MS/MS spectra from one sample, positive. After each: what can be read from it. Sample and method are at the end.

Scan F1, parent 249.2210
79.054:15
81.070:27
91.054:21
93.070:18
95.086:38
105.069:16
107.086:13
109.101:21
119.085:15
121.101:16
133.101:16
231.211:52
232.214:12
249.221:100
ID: Composition C17H29O+; not identified further. Observed at 14.6 min.
Assigned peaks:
- 79.054 C6H7+
- 81.070 C6H9+
- 91.054 C7H7+
- 93.070 C7H9+
- 95.086 C7H11+
- 105.069 C8H9+
- 107.086 C8H11+
- 109.101 C8H13+
- 119.085 C9H11+
- 121.101 C9H13+
- 133.101 C10H13+
- 231.211 C17H27+ loss of H2O
- 249.221 precursor

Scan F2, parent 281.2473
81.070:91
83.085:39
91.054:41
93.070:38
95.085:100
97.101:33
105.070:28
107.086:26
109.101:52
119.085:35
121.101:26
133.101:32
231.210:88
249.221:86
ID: Composition C18H33O2+; not identified further. Class: Fatty Acyls. Observed at 14.6 min.
Assigned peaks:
- 81.070 C6H9+
- 83.085 C6H11+
- 91.054 C7H7+
- 93.070 C7H9+
- 95.085 C7H11+
- 97.101 C7H13+
- 105.070 C8H9+
- 107.086 C8H11+
- 109.101 C8H13+
- 119.085 C9H11+
- 121.101 C9H13+
- 133.101 C10H13+
- 231.210 C17H27+ loss of CH6O2
- 249.221 C17H29O+ loss of CH4O

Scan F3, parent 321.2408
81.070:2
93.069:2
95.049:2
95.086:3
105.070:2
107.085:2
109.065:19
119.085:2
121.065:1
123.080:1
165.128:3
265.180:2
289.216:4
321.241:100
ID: Composition C20H33O3+; not identified further. Observed at 14.6 min.
Assigned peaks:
- 81.070 C6H9+
- 93.069 C7H9+
- 95.049 C6H7O+
- 95.086 C7H11+
- 105.070 C8H9+
- 107.085 C8H11+
- 109.065 C7H9O+
- 119.085 C9H11+
- 121.065 C8H9O+
- 123.080 C8H11O+
- 165.128 C11H17O+
- 265.180 C16H25O3+ loss of C4H8
- 289.216 C19H29O2+ loss of CH4O
- 321.241 precursor

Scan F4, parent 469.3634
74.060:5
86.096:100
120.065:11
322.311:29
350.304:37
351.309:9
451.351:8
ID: Ion C26H49N2O5+, likely [M+H]+ of C26H48N2O5; structure open. Class: Carboxylic acids and derivatives. Observed at 14.4 min.
Assigned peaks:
- 74.060 C3H8NO+
- 86.096 C5H12N+
- 120.065 C4H10NO3+
- 322.311 C21H40NO+
- 350.304 C22H40NO2+
- 451.351 C26H47N2O4+ loss of H2O
Candidates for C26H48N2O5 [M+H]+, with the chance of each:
- 10% CCCCCCC=CCCCCCCCC(=O)NC(C(=O)NC(C(=O)O)C(C)O)C(C)CC (in silico)
- 3% CCCCCCC=CCCCCCCCC(=O)NC(CC(C)C)C(=O)NC(C(=O)O)C(C)O (in silico)
- 87% not listed

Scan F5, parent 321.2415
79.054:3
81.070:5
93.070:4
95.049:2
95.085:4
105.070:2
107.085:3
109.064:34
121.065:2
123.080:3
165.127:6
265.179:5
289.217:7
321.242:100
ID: Level 3: related to FA 18:3 methyl ester, with +CO (+27.9949 Da). Ion C20H33O3+, neutral C20H32O3. The formula is firmer than the structure. Observed at 14.6 min.
Assigned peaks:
- 79.054 C6H7+
- 81.070 C6H9+
- 93.070 C7H9+
- 95.049 C6H7O+
- 95.085 C7H11+
- 105.070 C8H9+
- 107.085 C8H11+
- 109.064 C7H9O+
- 121.065 C8H9O+
- 123.080 C8H11O+
- 165.127 C11H17O+
- 289.217 C19H29O2+ loss of CH4O
- 321.242 precursor

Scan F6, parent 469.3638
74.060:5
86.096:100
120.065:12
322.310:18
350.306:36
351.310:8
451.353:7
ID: Ion C26H49N2O5+, likely [M+H]+ of C26H48N2O5; structure open. Observed at 14.4 min.
Assigned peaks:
- 74.060 C3H8NO+
- 86.096 C5H12N+
- 120.065 C4H10NO3+
- 322.310 C21H40NO+
- 350.306 C22H40NO2+
- 451.353 C26H47N2O4+ loss of H2O
Candidates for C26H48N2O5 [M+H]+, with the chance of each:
- 10% CCCCCCC=CCCCCCCCC(=O)NC(C(=O)NC(C(=O)O)C(C)O)C(C)CC (in silico)
- 3% CCCCCCC=CCCCCCCCC(=O)NC(CC(C)C)C(=O)NC(C(=O)O)C(C)O (in silico)
- 87% not listed

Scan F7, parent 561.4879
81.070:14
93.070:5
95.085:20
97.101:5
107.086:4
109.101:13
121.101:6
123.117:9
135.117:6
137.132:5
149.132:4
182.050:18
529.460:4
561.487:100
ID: Composition C36H65O4+; not identified further. Observed at 14.6 min.
Assigned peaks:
- 81.070 C6H9+
- 93.070 C7H9+
- 95.085 C7H11+
- 97.101 C7H13+
- 107.086 C8H11+
- 109.101 C8H13+
- 121.101 C9H13+
- 123.117 C9H15+
- 135.117 C10H15+
- 137.132 C10H17+
- 149.132 C11H17+
- 529.460 C35H61O3+ loss of CH4O
- 561.487 precursor
Candidates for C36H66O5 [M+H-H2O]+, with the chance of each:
- 4% CCCCCCC(O)CC=CCCCCCCCC(=O)OC(=O)CCCCCCCC=CCC(O)CCCCCC
- 4% CCCCCC=CCC(CCCCCCCCC(=O)O)OC(CC=CCCCCC)CCCCCCCCC(=O)O
- 4% CCCCCCC(CC=CCCCCCCCC(=O)O)OC(CC=CCCCCCCCC(=O)O)CCCCCC
- 3% CCCCCCC(O)CC=CCCCCCCCC(=O)OC(CC=CCCCCCCCC(=O)O)CCCCCC
- 85% not listed

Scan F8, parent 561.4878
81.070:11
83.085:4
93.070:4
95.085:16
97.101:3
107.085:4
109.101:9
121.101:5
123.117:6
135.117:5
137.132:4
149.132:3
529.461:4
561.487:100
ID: Composition C36H65O4+; not identified further. Observed at 14.6 min.
Assigned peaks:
- 81.070 C6H9+
- 83.085 C6H11+
- 93.070 C7H9+
- 95.085 C7H11+
- 97.101 C7H13+
- 107.085 C8H11+
- 109.101 C8H13+
- 121.101 C9H13+
- 123.117 C9H15+
- 135.117 C10H15+
- 137.132 C10H17+
- 149.132 C11H17+
- 529.461 C35H61O3+ loss of CH4O
- 561.487 precursor

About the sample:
Organism: Pseudoalteromonas
Acquired on: impact II
Preparation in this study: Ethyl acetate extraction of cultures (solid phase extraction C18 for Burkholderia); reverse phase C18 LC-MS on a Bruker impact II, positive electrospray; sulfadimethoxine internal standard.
Run details: extract: fresh (wet) material; material: bacterial culture from coral isolate
